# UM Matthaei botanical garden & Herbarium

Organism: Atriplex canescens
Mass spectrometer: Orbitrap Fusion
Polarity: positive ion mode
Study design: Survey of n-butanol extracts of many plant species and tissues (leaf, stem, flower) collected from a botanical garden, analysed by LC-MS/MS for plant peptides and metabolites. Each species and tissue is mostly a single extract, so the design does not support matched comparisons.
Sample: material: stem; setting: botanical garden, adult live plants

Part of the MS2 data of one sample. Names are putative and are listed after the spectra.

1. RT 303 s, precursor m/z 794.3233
mass:167.0699, rel:0.323, label:C9H11O3+ / mass:181.0494, rel:0.494, label:C9H9O4+ / mass:191.0700, rel:1.000, label:C11H11O3+ / mass:193.0864, rel:0.055, label:C11H13O3+ / mass:203.0692, rel:0.068, label:C12H11O3+ / mass:219.1014, rel:0.123, label:C13H15O3+ / mass:233.0806, rel:0.091, label:C13H13O4+ / mass:235.0958, rel:0.074, label:C13H15O4+ / mass:263.0913, rel:0.429, label:C14H15O5+ / mass:325.1058, rel:0.094, label:C19H17O5+ / mass:357.1335, rel:0.099, label:C20H21O6+ / mass:385.1278, rel:0.201, label:C21H21O7+ / mass:399.1422, rel:0.073, label:C22H23O7+ / mass:417.1529, rel:0.340, label:C22H25O8+
2. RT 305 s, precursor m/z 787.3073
mass:121.0650, rel:0.334, label:C8H9O+ / mass:121.0726, rel:0.075 / mass:164.0703, rel:0.063, label:C9H10NO2+ / mass:177.0544, rel:0.098, label:C10H9O3+ / mass:201.0541, rel:0.829, label:C12H9O3+ / mass:297.1115, rel:0.182, label:C18H17O4+ / mass:323.0916, rel:0.428, label:C19H15O5+ / mass:337.1080, rel:0.064 / mass:351.0853, rel:0.089, label:C20H15O6+ / mass:364.1171, rel:0.440, label:C21H18NO5+ / mass:460.1748, rel:1.000, label:C27H26NO6+ / mass:488.1693, rel:0.686, label:C28H26NO7+ / mass:495.5279, rel:0.062 / mass:650.2222, rel:0.237, label:C34H36NO12+
3. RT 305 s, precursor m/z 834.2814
mass:145.0289, rel:0.080, label:C9H5O2+ / mass:149.0596, rel:0.041, label:C9H9O2+ / mass:175.0387, rel:0.051, label:C10H7O3+ / mass:177.0543, rel:1.000, label:C10H9O3+ / mass:201.0546, rel:0.250, label:C12H9O3+ / mass:213.0565, rel:0.051 / mass:246.8258, rel:0.044 / mass:325.1073, rel:0.147, label:C19H17O5+ / mass:337.1063, rel:0.068, label:C20H17O5+ / mass:353.0856, rel:0.235, label:C16H17O9+ / mass:355.1180, rel:0.264, label:C20H19O6+
4. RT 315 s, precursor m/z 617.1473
mass:151.0389, rel:0.117, label:C8H7O3+ / mass:177.0551, rel:0.106, label:C10H9O3+ / mass:247.0568, rel:0.086, label:C11H12NaO5+ / mass:273.0550, rel:0.068 / mass:321.0746, rel:0.162, label:C19H13O5+ / mass:395.0935, rel:0.072, label:C16H20NaO10+ / mass:401.1109, rel:0.081 / mass:423.0901, rel:0.592, label:C17H20NaO11+ / mass:441.1164, rel:0.321, label:C21H22NaO9+ / mass:449.1042, rel:0.375, label:C19H22NaO11+ / mass:449.7121, rel:0.063 / mass:455.2745, rel:0.078 / mass:600.2282, rel:0.076 / mass:617.1448, rel:1.000, label:C27H30NaO15+ precursor
5. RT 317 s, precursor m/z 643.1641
mass:121.0648, rel:0.023, label:C8H9O+ / mass:167.0704, rel:0.044, label:C9H11O3+ / mass:177.0547, rel:0.024, label:C10H9O3+ / mass:181.0491, rel:0.079, label:C9H9O4+ / mass:191.0696, rel:0.102, label:C11H11O3+ / mass:199.0366, rel:0.031, label:C10H8NaO3+ / mass:283.0563, rel:0.037 / mass:291.0836, rel:0.247, label:C13H16NaO6+ / mass:375.0684, rel:0.040, label:C16H16NaO9+ / mass:417.1528, rel:0.043 / mass:449.1067, rel:0.040, label:C21H21O11+ / mass:467.1162, rel:0.064, label:C19H24NaO12+ / mass:509.1391, rel:0.038 / mass:643.1620, rel:1.000, label:C29H32NaO15+ precursor
6. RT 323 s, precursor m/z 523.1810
mass:167.0697, rel:0.025, label:C9H11O3+ / mass:185.0420, rel:0.014, label:C6H10NaO5+ / mass:201.0539, rel:0.033, label:C12H9O3+ / mass:216.0764, rel:0.021, label:C11H13NaO3+• / mass:217.0818, rel:0.022 / mass:329.0832, rel:0.102, label:C12H18NaO9+ / mass:337.0578, rel:0.027 / mass:337.0964, rel:0.037 / mass:339.1436, rel:0.023, label:C17H23O7+ / mass:379.1337, rel:0.034 / mass:461.1765, rel:0.101, label:C22H30NaO9+ / mass:463.1556, rel:0.047, label:C21H28NaO10+ / mass:505.2060, rel:0.021 / mass:523.1774, rel:1.000, label:C23H32NaO12+ precursor
7. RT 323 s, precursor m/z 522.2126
mass:107.0494, rel:0.097, label:C7H7O+ / mass:121.0648, rel:0.381, label:C8H9O+ / mass:138.0910, rel:0.146, label:C8H12NO+ / mass:167.0701, rel:0.600, label:C9H11O3+ / mass:175.0752, rel:0.186, label:C11H11O2+ / mass:201.0540, rel:0.672, label:C12H9O3+ / mass:231.0648, rel:0.219, label:C13H11O4+ / mass:338.1378, rel:1.000, label:C20H20NO4+ / mass:341.1361, rel:0.131 / mass:350.1386, rel:0.167, label:C21H20NO4+ / mass:367.1171, rel:0.193, label:C21H19O6+ / mass:385.1269, rel:0.205, label:C21H21O7+ / mass:504.2003, rel:0.754, label:C29H30NO7+ / mass:522.2123, rel:0.781, label:C29H32NO8+ precursor
8. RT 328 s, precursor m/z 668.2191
mass:145.0280, rel:0.055, label:C9H5O2+ / mass:175.0388, rel:0.158, label:C10H7O3+ / mass:177.0543, rel:0.716, label:C10H9O3+ / mass:207.0648, rel:1.000, label:C11H11O4+ / mass:337.0471, rel:0.049 / mass:353.0868, rel:0.110, label:C16H17O9+
9. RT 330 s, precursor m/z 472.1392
mass:121.0647, rel:1.000, label:C8H9O+ / mass:337.0305, rel:0.079 / mass:352.0807, rel:0.446, label:C19H14NO6+ / mass:472.1385, rel:0.642, label:C27H22NO7+ precursor
10. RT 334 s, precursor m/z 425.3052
mass:105.0704, rel:0.250, label:C8H9+ / mass:149.1324, rel:0.315, label:C11H17+ / mass:159.1170, rel:0.276, label:C12H15+ / mass:161.0963, rel:0.266, label:C11H13O+ / mass:163.1479, rel:0.284, label:C12H19+ / mass:173.1323, rel:0.610, label:C13H17+ / mass:175.1479, rel:0.538, label:C13H19+ / mass:187.1479, rel:0.623, label:C14H19+ / mass:189.1270, rel:0.290, label:C13H17O+ / mass:189.1633, rel:0.328, label:C14H21+ / mass:191.1428, rel:1.000, label:C13H19O+ / mass:219.1378, rel:0.271, label:C14H19O2+ / mass:379.2993, rel:0.650, label:C27H39O+ / mass:425.3050, rel:0.481, label:C28H41O3+ precursor
11. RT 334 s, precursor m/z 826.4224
mass:149.1326, rel:0.076, label:C11H17+ / mass:173.1323, rel:0.238, label:C13H17+ / mass:175.1478, rel:0.205, label:C13H19+ / mass:185.1321, rel:0.115, label:C14H17+ / mass:187.1479, rel:0.201, label:C14H19+ / mass:189.1639, rel:0.107, label:C14H21+ / mass:191.1429, rel:0.150, label:C13H19O+ / mass:219.1371, rel:0.354, label:C14H19O2+ / mass:221.1535, rel:0.153, label:C14H21O2+ / mass:233.1536, rel:0.089, label:C15H21O2+ / mass:379.2985, rel:0.264, label:C27H39O+ / mass:407.2939, rel:1.000, label:C28H39O2+ / mass:425.3039, rel:0.542, label:C28H41O3+ / mass:453.2991, rel:0.266, label:C29H41O4+
12. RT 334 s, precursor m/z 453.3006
mass:105.0700, rel:0.350, label:C8H9+ / mass:119.0853, rel:0.283, label:C9H11+ / mass:159.1165, rel:0.317, label:C12H15+ / mass:161.1322, rel:0.318, label:C12H17+ / mass:171.1166, rel:0.341, label:C13H15+ / mass:173.1322, rel:0.931, label:C13H17+ / mass:175.1477, rel:0.456, label:C13H19+ / mass:185.1320, rel:0.190, label:C14H17+ / mass:187.1477, rel:0.312, label:C14H19+ / mass:219.1375, rel:0.499, label:C14H19O2+ / mass:221.1531, rel:0.316, label:C14H21O2+ / mass:389.2829, rel:0.134, label:C28H37O+ / mass:407.2941, rel:1.000, label:C28H39O2+ / mass:453.2981, rel:0.200, label:C29H41O4+ precursor
13. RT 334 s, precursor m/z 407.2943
mass:105.0698, rel:0.130, label:C8H9+ / mass:145.1010, rel:0.129, label:C11H13+ / mass:159.1166, rel:0.196, label:C12H15+ / mass:161.1319, rel:0.142, label:C12H17+ / mass:171.1165, rel:0.113, label:C13H15+ / mass:173.1322, rel:0.442, label:C13H17+ / mass:175.1482, rel:0.224, label:C13H19+ / mass:185.1323, rel:0.215, label:C14H17+ / mass:187.1476, rel:0.239, label:C14H19+ / mass:189.1644, rel:0.123, label:C14H21+ / mass:199.1479, rel:0.142, label:C15H19+ / mass:201.1638, rel:0.115, label:C15H21+ / mass:361.2874, rel:0.204, label:C27H37+ / mass:407.2935, rel:1.000, label:C28H39O2+ precursor
14. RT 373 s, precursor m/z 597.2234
mass:121.0654, rel:0.171, label:C8H9O+ / mass:135.0440, rel:0.134, label:C8H7O2+ / mass:163.0386, rel:0.283, label:C9H7O3+ / mass:164.0709, rel:0.097, label:C9H10NO2+ / mass:187.0395, rel:0.094, label:C11H7O3+ / mass:279.0663, rel:0.060 / mass:297.0751, rel:1.000, label:C17H13O5+ / mass:300.1229, rel:0.249, label:C17H18NO4+ / mass:323.0567, rel:0.062 / mass:337.2307, rel:0.137 / mass:418.1606, rel:0.063 / mass:427.5026, rel:0.088 / mass:434.1579, rel:0.414, label:C25H24NO6+ / mass:597.2238, rel:0.198, label:C34H33N2O8+ precursor
15. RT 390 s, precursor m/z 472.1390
mass:121.0647, rel:1.000, label:C8H9O+ / mass:337.2314, rel:0.054 / mass:352.0801, rel:0.295, label:C19H14NO6+ / mass:472.1385, rel:0.855, label:C27H22NO7+ precursor
16. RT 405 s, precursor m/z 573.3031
mass:155.0100, rel:0.160, label:C3H8O5P+ / mass:239.2368, rel:0.046, label:C16H31O+ / mass:313.2728, rel:1.000, label:C19H37O3+ / mass:393.2389, rel:0.044, label:C19H38O6P+
17. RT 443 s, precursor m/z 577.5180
mass:57.0706, rel:0.278, label:C4H9+ / mass:67.0549, rel:0.105, label:C5H7+ / mass:69.0705, rel:0.198, label:C5H9+ / mass:71.0861, rel:0.191, label:C5H11+ / mass:81.0703, rel:0.266, label:C6H9+ / mass:83.0861, rel:0.238, label:C6H11+ / mass:85.1016, rel:0.172, label:C6H13+ / mass:95.0859, rel:0.318, label:C7H11+ / mass:97.1015, rel:0.190, label:C7H13+ / mass:109.1013, rel:0.171, label:C8H13+ / mass:121.1013, rel:0.123, label:C9H13+ / mass:135.1169, rel:0.114, label:C10H15+ / mass:265.2524, rel:0.104, label:C18H33O+ / mass:577.5165, rel:1.000, label:C37H69O4+ precursor

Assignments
1 (794.3233): Likely formula C38H48O17 ([M+NH4]+, ion C38H52NO17+). Likely class: Lignan glycosides.
2 (787.3073): Likely formula C42H46N2O13 ([M+H]+, ion C42H47N2O13+). Likely class: Lignan glycosides.
3 (834.2814): Likely formula C39H44O19 ([M+NH4]+, ion C39H48NO19+). Likely class: Lignan glycosides.
4 (617.1473): Likely formula C27H30O15 ([M+Na]+, ion C27H30NaO15+).
5 (643.1641): Likely formula C29H32O15 ([M+Na]+, ion C29H32NaO15+).
6 (523.1810): Likely formula C23H32O12 ([M+Na]+, ion C23H32NaO12+).
Structure candidates for C23H32O12 [M+Na]+, most likely first: CC=Cc1cc(OC)c(OC2OC(COC(=O)CC(C)(O)CC(=O)O)C(O)C(O)C2O)c(OC)c1 (in silico): 17%; something else: 83%
7 (522.2126): The ion is best explained as C29H32NO8+.
8 (668.2191): Likely formula C30H34O16 ([M+NH4]+, ion C30H38NO16+).
9 (472.1392): Likely formula C27H21NO7 ([M+H]+, ion C27H22NO7+).
Structure candidates for C27H21NO7 [M+H]+, most likely first: COc1cc2cc3c(c(-c4ccc(O)c(O)c4)c2cc1O)C(=O)N(CCc1ccc(O)cc1)C3=O: 9%; COc1cc2c3c(n(CCc4ccc(O)cc4)c(=O)c2cc1OC)-c1cc2c(cc1C3=O)OCO2 (in silico): 3%; something else: 88%
10 (425.3052): The ion is C28H41O3+. May be an in-source fragment of 11.
11 (826.4224): Likely formula C41H60O16 ([M+NH4]+, ion C41H64NO16+).
12 (453.3006): The ion is C29H41O4+. Possibly an in-source product of 11.
13 (407.2943): The ion is C28H39O2+.
14 (597.2234): Likely formula C34H32N2O8 ([M+H]+, ion C34H33N2O8+). Likely class: Benzodioxanes.
Structure candidates for C34H32N2O8 [M+H]+, most likely first: O=C(C=Cc1cc(O)c2c(c1)C(C(=O)NCCc1ccc(O)cc1)C(c1ccc(O)c(O)c1)O2)NCCc1ccc(O)cc1: 9%; O=C(C=Cc1ccc2c(c1)OC(C(=O)NCCc1ccc(O)cc1)C(c1ccc(O)c(O)c1)O2)NCCc1ccc(O)cc1 (in silico): 3%; something else: 88%
15 (472.1390): Likely formula C27H21NO7 ([M+H]+, ion C27H22NO7+).
Structure candidates for C27H21NO7 [M+H]+, most likely first: COc1cc2cc3c(c(-c4ccc(O)c(O)c4)c2cc1O)C(=O)N(CCc1ccc(O)cc1)C3=O: 9%; COc1cc2c3c(n(CCc4ccc(O)cc4)c(=O)c2cc1OC)-c1cc2c(cc1C3=O)OCO2 (in silico): 3%; something else: 88%
16 (573.3031): Lipid LPI 16:0 (C25H49O12P, [M+H]+); chains and positions are not fixed.
17 (577.5180): Best ion formula, uncertain: C37H69O4+.
